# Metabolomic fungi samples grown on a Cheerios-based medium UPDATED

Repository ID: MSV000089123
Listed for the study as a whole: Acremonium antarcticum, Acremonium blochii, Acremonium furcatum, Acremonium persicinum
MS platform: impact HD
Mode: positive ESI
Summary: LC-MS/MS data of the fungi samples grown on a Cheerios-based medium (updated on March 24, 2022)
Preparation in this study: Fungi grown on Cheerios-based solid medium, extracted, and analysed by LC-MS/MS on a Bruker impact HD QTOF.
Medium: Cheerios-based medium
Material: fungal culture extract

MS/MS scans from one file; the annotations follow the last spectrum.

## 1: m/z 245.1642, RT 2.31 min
[84.0809] 21 [C5H10N+]
[85.0843] 6
[91.0545] 33 [C7H7+]
[95.0818] 4
[96.0812] 4 [C6H10N+]
[98.0930] 11
[109.0650] 6 [C7H9O+]
[109.0871] 5
[117.0702] 26 [C9H9+]
[119.0832] 5
[120.0797] 11 [C8H10N+]
[121.0685] 4
[122.0943] 6
[123.0803] 27
[129.0682] 5 [C10H9+]
[132.0782] 4
[134.0960] 22 [C9H12N+]
[139.0032] 4
[149.0974] 5
[151.1097] 6
[153.0492] 5
[169.0871] 6
[200.1437] 14 [C14H18N+ loss of CH3NO]
[217.1685] 100 [C14H21N2+ loss of CO]
[218.1728] 6
## 2: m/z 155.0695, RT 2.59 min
[79.0544] 13 [C6H7+ loss of C2H4O3]
[80.0566] 2
[81.0696] 12 [C6H9+ loss of C2H2O3]
[82.0727] 2
[83.0111] 11
[91.0539] 2 [C7H7+ loss of CH2O2 + H2O]
[95.0503] 2
[101.0253] 4
[105.0421] 2
[109.0644] 14 [C7H9O+ loss of CH2O2]
[110.0663] 3
[125.0589] 2 [C7H9O2+ loss of CH2O]
[127.0745] 4 [C7H11O2+ loss of CO]
[134.0673] 2
[153.0549] 2
[155.0696] 100 [C8H11O3+ (precursor)]
## 3: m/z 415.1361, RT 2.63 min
[105.0264] 5
[109.0651] 7 [C7H9O+]
[123.1180] 8
[137.0647] 5
[145.0490] 12 [C6H9O4+]
[159.0634] 5 [C5H12NaO4+]
[197.0802] 18 [C10H13O4+]
[198.0861] 7
[202.1074] 14
[209.0361] 6
[216.1207] 18
[219.0621] 100 [C10H12NaO4+]
[221.1400] 6
[223.0945] 11
[225.1123] 6 [C12H17O4+]
## 4: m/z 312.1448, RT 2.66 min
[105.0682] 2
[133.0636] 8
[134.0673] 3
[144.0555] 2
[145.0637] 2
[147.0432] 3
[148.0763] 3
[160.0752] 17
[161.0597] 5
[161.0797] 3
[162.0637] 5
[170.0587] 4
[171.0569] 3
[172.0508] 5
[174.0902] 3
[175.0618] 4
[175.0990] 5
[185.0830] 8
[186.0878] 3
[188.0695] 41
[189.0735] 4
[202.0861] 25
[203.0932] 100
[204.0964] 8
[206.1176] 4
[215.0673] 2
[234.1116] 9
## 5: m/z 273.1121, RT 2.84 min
[91.0522] 10
[95.0510] 11
[95.0835] 15
[97.0655] 10 [C6H9O+]
[109.0645] 12 [C7H9O+]
[119.0501] 10
[121.0645] 8 [C8H9O+]
[121.1006] 8 [C9H13+]
[123.0790] 9
[130.1216] 9
[137.0570] 9
[149.0560] 14
[152.0607] 23 [C12H8+•]
[153.0694] 100 [C12H9+]
[154.0748] 11
[161.0995] 8
[169.0614] 7
[170.0696] 15
[175.0751] 8 [C11H11O2+ loss of C5H6O2]
[181.0631] 57 [C13H9O+ loss of C3H8O3]
[182.0710] 15 [C13H10O+•]
[191.1026] 9
[197.0571] 24
[198.0654] 12 [C13H10O2+•]
[209.0607] 8
[213.0920] 31 [C14H13O2+ loss of C2H4O2]
[214.0951] 9
[227.0728] 10

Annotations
1 (245.1642): Ion C15H21N2O+, likely [M+H]+ of C15H20N2O; structure open. Class: Carboxylic acids and derivatives. Estimated probability 0.94.
Chance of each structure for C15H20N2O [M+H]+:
  Verruculotoxin, OC1=NC(Cc2ccccc2)CN2CCCCC12: 35%
  something else: 65%
2 (155.0695): Ion C8H11O3+, likely [M+H]+ of C8H10O3; structure open. Class: Pyrans.
Chance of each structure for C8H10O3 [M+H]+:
  4-hydroxy-3,5,6-trimethyl-2H-pyran-2-one, Cc1oc(=O)c(C)c(O)c1C: 30%
  3-hydroxy-2,5,6-trimethylpyran-4-one, Cc1oc(C)c(O)c(=O)c1C: 6%
  Marilactone, CCc1cc(O)c(C)c(=O)o1: 4%
  something else: 60%
3 (415.1361): Ion formula C20H24NaO8+; adduct and structure open. Estimated probability 0.95.
4 (312.1448): Unknown.
5 (273.1121): Ion C16H17O4+, likely [M+H]+ of C16H16O4; structure open.
Chance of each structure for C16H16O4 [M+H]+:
  COc1ccc(C=Cc2ccc(OC)c(O)c2)cc1O: 10%
  3,3'-dimethoxystilbene-4,4'-diol, COc1cc(C=Cc2ccc(O)c(OC)c2)ccc1O: 8%
  COc1ccc(C=Cc2ccc(O)c(OC)c2)cc1O (in silico): 3%
  something else: 79%
